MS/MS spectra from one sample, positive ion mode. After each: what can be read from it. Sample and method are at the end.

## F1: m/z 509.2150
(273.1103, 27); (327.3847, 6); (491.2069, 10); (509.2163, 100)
Ion formula C27H34NaO8+; adduct and structure open. It comes off at 1011 s.
Peak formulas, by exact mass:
- 273.1103 C14H18NaO4+
- 509.2163 precursor

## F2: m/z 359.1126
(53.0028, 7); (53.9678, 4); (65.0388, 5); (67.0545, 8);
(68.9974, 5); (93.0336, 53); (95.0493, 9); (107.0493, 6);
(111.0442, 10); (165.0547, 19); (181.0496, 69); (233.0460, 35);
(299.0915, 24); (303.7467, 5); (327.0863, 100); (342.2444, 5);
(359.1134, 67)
C19H19O7+; most likely C19H18O7 as [M+H]+. No structure assigned. It comes off at 1007 s.
Peak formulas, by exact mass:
- 53.0028 C3HO+
- 65.0388 C5H5+
- 67.0545 C5H7+
- 68.9974 C3HO2+
- 93.0336 C6H5O+
- 95.0493 C6H7O+
- 107.0493 C7H7O+
- 111.0442 C6H7O2+
- 165.0547 C9H9O3+
- 181.0496 C9H9O4+
- 299.0915 C17H15O5+ (loss of C2H4O2)
- 327.0863 C18H15O6+ (loss of CH4O)
- 359.1134 precursor

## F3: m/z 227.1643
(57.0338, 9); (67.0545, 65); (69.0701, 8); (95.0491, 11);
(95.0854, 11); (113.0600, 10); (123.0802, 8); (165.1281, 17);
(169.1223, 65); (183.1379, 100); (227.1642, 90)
Ion formula C13H23O3+; adduct and structure open. It comes off at 1000 s.
Peak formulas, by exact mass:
- 57.0338 C3H5O+
- 67.0545 C5H7+
- 69.0701 C5H9+
- 95.0491 C6H7O+
- 95.0854 C7H11+
- 113.0600 C6H9O2+
- 123.0802 C8H11O+
- 165.1281 C11H17O+ (loss of C2H6O2)
- 169.1223 C10H17O2+ (loss of C3H6O)
- 183.1379 C11H19O2+ (loss of C2H4O)
- 227.1642 precursor

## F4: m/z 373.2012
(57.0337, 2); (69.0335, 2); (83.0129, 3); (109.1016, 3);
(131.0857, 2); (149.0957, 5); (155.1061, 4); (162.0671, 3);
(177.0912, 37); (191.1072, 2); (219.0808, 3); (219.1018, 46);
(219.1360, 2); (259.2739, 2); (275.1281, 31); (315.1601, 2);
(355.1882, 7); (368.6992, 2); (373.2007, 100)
Ion formula C22H29O5+; adduct and structure open. It comes off at 1003 s.
Peak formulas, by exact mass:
- 69.0335 C4H5O+
- 83.0129 C4H3O2+
- 109.1016 C8H13+
- 131.0857 C10H11+
- 149.0957 C10H13O+
- 155.1061 C9H15O2+
- 177.0912 C11H13O2+
- 191.1072 C12H15O2+
- 219.1018 C13H15O3+
- 275.1281 C16H19O4+ (loss of C6H10O)
- 315.1601 C19H23O4+ (loss of C3H6O)
- 373.2007 precursor

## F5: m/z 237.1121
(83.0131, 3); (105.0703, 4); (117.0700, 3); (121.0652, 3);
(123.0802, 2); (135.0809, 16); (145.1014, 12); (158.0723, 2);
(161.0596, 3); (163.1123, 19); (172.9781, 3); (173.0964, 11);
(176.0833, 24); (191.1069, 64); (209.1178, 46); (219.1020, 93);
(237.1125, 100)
C13H17O4+; most likely C13H16O4 as [M+H]+. No structure assigned. It comes off at 1000 s.
Peak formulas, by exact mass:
- 105.0703 C8H9+
- 135.0809 C9H11O+
- 145.1014 C11H13+ (loss of C2H4O4)
- 163.1123 C11H15O+ (loss of C2H2O3)
- 173.0964 C12H13O+ (loss of CH2O2 + H2O)
- 176.0833 C11H12O2+•
- 191.1069 C12H15O2+ (loss of CH2O2)
- 209.1178 C12H17O3+ (loss of CO)
- 219.1020 C13H15O3+ (loss of H2O)
- 237.1125 precursor

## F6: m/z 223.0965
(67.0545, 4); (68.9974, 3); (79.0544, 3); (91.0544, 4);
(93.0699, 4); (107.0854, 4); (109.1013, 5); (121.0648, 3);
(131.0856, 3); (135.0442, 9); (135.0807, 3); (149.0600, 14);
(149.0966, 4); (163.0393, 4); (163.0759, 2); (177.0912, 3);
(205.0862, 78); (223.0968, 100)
C12H15O4+; most likely C12H14O4 as [M+H]+. No structure assigned. It comes off at 998 s.
Peak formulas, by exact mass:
- 67.0545 C5H7+
- 68.9974 C3HO2+
- 91.0544 C7H7+
- 93.0699 C7H9+
- 107.0854 C8H11+
- 109.1013 C8H13+
- 135.0442 C8H7O2+ (loss of C4H8O2)
- 135.0807 C9H11O+ (loss of C3H4O3)
- 149.0600 C9H9O2+ (loss of C3H6O2)
- 149.0966 C10H13O+ (loss of C2H2O3)
- 163.0393 C9H7O3+ (loss of C3H8O)
- 205.0862 C12H13O3+ (loss of H2O)
- 223.0968 precursor
Possible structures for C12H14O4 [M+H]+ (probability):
- CCC12CCC(=O)C(C(=O)O)=C1CCC2=O, p=0.19
- CC12CCC(=O)C(C(=O)O)=C1CCCC2=O, p=0.17
- Cc1oc2c(c1C(=O)O)C(=O)CC(C)(C)C2, p=0.14
- Cc1c(C(=O)O)oc2c1C(=O)CC(C)(C)C2, p=0.14
- other, p=0.36

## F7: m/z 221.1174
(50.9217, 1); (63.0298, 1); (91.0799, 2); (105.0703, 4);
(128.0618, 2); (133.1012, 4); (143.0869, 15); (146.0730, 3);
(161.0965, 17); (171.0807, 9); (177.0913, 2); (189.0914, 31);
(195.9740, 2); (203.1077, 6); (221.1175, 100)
Ion formula C13H17O3+; adduct and structure open. It comes off at 1023 s.
Peak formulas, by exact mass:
- 105.0703 C8H9+
- 133.1012 C10H13+ (loss of C3H4O3)
- 146.0730 C10H10O+•
- 161.0965 C11H13O+ (loss of C2H4O2)
- 171.0807 C12H11O+ (loss of CH6O2)
- 177.0913 C11H13O2+ (loss of C2H4O)
- 189.0914 C12H13O2+ (loss of CH4O)
- 203.1077 C13H15O2+ (loss of H2O)
- 221.1175 precursor

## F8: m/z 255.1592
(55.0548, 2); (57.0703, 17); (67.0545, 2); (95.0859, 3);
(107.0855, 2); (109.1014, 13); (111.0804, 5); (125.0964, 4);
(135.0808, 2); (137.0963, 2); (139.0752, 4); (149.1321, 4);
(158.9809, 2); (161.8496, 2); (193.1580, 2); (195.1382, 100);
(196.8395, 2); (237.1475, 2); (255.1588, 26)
Ion formula C14H23O4+; adduct and structure open. It comes off at 1021 s.
Peak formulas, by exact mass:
- 57.0703 C4H9+
- 109.1014 C8H13+
- 111.0804 C7H11O+
- 139.0752 C8H11O2+
- 195.1382 C12H19O2+ (loss of C2H4O2)
- 255.1588 precursor

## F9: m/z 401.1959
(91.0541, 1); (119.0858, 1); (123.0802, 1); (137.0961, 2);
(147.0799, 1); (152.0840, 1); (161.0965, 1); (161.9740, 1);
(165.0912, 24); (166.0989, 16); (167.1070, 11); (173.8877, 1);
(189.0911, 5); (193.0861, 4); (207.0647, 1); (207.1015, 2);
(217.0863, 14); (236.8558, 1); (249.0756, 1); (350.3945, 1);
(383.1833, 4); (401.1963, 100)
Best ion formula, uncertain: C23H29O6+. It comes off at 1028 s.
Peak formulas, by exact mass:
- 123.0802 C8H11O+
- 137.0961 C9H13O+
- 161.0965 C11H13O+
- 165.0912 C10H13O2+
- 166.0989 C10H14O2+•
- 167.1070 C10H15O2+
- 189.0911 C12H13O2+
- 193.0861 C11H13O3+
- 207.0647 C11H11O4+
- 207.1015 C12H15O3+
- 217.0863 C13H13O3+
- 401.1963 precursor

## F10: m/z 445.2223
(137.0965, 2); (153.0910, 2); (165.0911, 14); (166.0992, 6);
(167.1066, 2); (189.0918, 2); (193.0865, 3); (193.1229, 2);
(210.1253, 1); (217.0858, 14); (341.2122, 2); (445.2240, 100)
Best ion formula, uncertain: C25H33O7+. It comes off at 996 s.
Peak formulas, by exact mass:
- 137.0965 C9H13O+
- 153.0910 C9H13O2+
- 165.0911 C10H13O2+
- 166.0992 C10H14O2+•
- 167.1066 C10H15O2+
- 189.0918 C12H13O2+
- 193.0865 C11H13O3+
- 193.1229 C12H17O2+
- 210.1253 C12H18O3+•
- 217.0858 C13H13O3+
- 341.2122 C22H29O3+
- 445.2240 precursor

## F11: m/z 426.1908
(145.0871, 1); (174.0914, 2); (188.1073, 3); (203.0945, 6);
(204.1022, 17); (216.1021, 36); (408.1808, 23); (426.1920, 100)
Best ion formula, uncertain: C24H28NO6+. It comes off at 997 s.
Peak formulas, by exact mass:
- 174.0914 C11H12NO+
- 188.1073 C12H14NO+
- 203.0945 C12H13NO2+•
- 204.1022 C12H14NO2+
- 216.1021 C13H14NO2+
- 408.1808 C24H26NO5+ (loss of H2O)
- 426.1920 precursor

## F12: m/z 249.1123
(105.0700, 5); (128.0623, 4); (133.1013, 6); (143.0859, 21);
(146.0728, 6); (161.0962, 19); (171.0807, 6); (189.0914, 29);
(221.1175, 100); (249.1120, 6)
Ion formula C14H17O4+; adduct and structure open. It comes off at 1022 s.
Peak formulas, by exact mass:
- 105.0700 C8H9+
- 133.1013 C10H13+
- 143.0859 C11H11+
- 161.0962 C11H13O+ (loss of C3H4O3)
- 171.0807 C12H11O+ (loss of C2H6O3)
- 189.0914 C12H13O2+ (loss of C2H4O2)
- 221.1175 C13H17O3+ (loss of CO)
- 249.1120 precursor

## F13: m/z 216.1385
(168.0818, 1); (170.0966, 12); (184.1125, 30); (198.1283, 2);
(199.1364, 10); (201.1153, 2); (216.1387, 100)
C14H18NO+; most likely C14H17NO as [M+H]+. No structure assigned. It comes off at 1004 s.
Peak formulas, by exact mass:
- 170.0966 C12H12N+ (loss of C2H6O)
- 184.1125 C13H14N+ (loss of CH4O)
- 198.1283 C14H16N+ (loss of H2O)
- 199.1364 C14H17N+•
- 216.1387 precursor

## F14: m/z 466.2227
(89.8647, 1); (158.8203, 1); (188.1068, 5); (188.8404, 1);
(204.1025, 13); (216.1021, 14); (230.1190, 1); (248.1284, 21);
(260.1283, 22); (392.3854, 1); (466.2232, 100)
Best ion formula, uncertain: C27H32NO6+. It comes off at 999 s.
Peak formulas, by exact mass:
- 188.1068 C12H14NO+
- 204.1025 C12H14NO2+
- 216.1021 C13H14NO2+
- 230.1190 C14H16NO2+
- 248.1284 C14H18NO3+
- 260.1283 C15H18NO3+
- 466.2232 precursor

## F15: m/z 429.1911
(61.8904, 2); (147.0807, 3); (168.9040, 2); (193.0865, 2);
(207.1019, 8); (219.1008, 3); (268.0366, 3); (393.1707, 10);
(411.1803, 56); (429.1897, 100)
Ion formula C24H29O7+; adduct and structure open. It comes off at 1027 s.
Peak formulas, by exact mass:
- 147.0807 C10H11O+
- 193.0865 C11H13O3+
- 207.1019 C12H15O3+
- 393.1707 C24H25O5+ (loss of 2 H2O)
- 411.1803 C24H27O6+ (loss of H2O)
- 429.1897 precursor

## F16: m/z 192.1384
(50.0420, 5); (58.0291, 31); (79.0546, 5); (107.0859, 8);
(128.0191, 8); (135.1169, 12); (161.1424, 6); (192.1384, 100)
C12H18NO+; most likely C12H17NO as [M+H]+. No structure assigned. Class: Benzene and substituted derivatives. It comes off at 1020 s.
Peak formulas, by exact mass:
- 58.0291 C2H4NO+
- 79.0546 C6H7+
- 107.0859 C8H11+ (loss of C4H7NO)
- 135.1169 C10H15+ (loss of C2H3NO)
- 192.1384 precursor
Possible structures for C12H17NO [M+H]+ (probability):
- 3,4-diethyl-N-methylbenzamide, CCc1ccc(C(=O)NC)cc1CC, p=0.08
- 3,5-diethyl-N-methylbenzamide, CCc1cc(CC)cc(C(=O)NC)c1, p=0.06
- other, p=0.86

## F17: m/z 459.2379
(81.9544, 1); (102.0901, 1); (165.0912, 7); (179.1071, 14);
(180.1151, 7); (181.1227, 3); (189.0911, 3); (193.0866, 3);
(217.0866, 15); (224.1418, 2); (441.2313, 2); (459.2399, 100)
Ion formula C26H35O7+; adduct and structure open. It comes off at 1009 s.
Peak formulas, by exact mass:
- 165.0912 C10H13O2+
- 179.1071 C11H15O2+
- 180.1151 C11H16O2+•
- 181.1227 C11H17O2+
- 189.0911 C12H13O2+
- 193.0866 C11H13O3+
- 217.0866 C13H13O3+
- 224.1418 C13H20O3+•
- 459.2399 precursor

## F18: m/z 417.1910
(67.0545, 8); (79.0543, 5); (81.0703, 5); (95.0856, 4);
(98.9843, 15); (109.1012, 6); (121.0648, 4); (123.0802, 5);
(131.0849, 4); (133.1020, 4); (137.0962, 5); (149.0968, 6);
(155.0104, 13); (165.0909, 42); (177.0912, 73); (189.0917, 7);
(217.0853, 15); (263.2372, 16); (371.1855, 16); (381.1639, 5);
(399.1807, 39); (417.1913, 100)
Ion formula C23H29O7+; adduct and structure open. It comes off at 1009 s.
Peak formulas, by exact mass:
- 67.0545 C5H7+
- 79.0543 C6H7+
- 81.0703 C6H9+
- 95.0856 C7H11+
- 109.1012 C8H13+
- 121.0648 C8H9O+
- 123.0802 C8H11O+
- 131.0849 C10H11+
- 133.1020 C10H13+
- 137.0962 C9H13O+
- 149.0968 C10H13O+
- 165.0909 C10H13O2+
- 177.0912 C11H13O2+
- 189.0917 C12H13O2+
- 371.1855 C22H27O5+ (loss of CH2O2)
- 399.1807 C23H27O6+ (loss of H2O)
- 417.1913 precursor

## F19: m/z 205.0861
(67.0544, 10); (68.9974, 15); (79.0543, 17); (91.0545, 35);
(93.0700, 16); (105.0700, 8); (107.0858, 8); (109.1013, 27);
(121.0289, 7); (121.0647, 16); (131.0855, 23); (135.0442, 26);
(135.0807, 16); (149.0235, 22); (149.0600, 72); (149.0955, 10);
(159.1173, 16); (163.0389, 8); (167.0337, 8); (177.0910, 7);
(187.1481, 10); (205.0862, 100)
Ion formula C12H13O3+; adduct and structure open. It comes off at 998 s.
Peak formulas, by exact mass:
- 67.0544 C5H7+
- 68.9974 C3HO2+
- 79.0543 C6H7+
- 91.0545 C7H7+
- 93.0700 C7H9+
- 105.0700 C8H9+
- 107.0858 C8H11+ (loss of C4H2O3)
- 121.0289 C7H5O2+ (loss of C5H8O)
- 121.0647 C8H9O+ (loss of C4H4O2)
- 131.0855 C10H11+ (loss of C2H2O3)
- 135.0442 C8H7O2+ (loss of C4H6O)
- 135.0807 C9H11O+ (loss of C3H2O2)
- 149.0235 C8H5O3+ (loss of C4H8)
- 149.0600 C9H9O2+ (loss of C3H4O)
- 149.0955 C10H13O+ (loss of C2O2)
- 163.0389 C9H7O3+ (loss of C3H6)
- 177.0910 C11H13O2+ (loss of CO)
- 205.0862 precursor

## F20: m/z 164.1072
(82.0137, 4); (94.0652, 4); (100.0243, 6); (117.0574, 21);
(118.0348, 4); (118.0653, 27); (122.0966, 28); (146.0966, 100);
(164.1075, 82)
C10H14NO+; most likely C10H13NO as [M+H]+. No structure assigned. It comes off at 1021 s.
Peak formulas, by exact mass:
- 117.0574 C8H7N+•
- 118.0653 C8H8N+ (loss of C2H6O)
- 122.0966 C8H12N+ (loss of C2H2O)
- 146.0966 C10H12N+ (loss of H2O)
- 164.1075 precursor

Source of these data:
Organism: Eurotium cristatum
Study design: Solid-state fermentation of Fuzhuan brick tea with Eurotium cristatum was followed over several days under different temperatures and moisture contents. The design compares fermentation time, temperature and initial moisture, with blanks, media controls and QC runs.
Title: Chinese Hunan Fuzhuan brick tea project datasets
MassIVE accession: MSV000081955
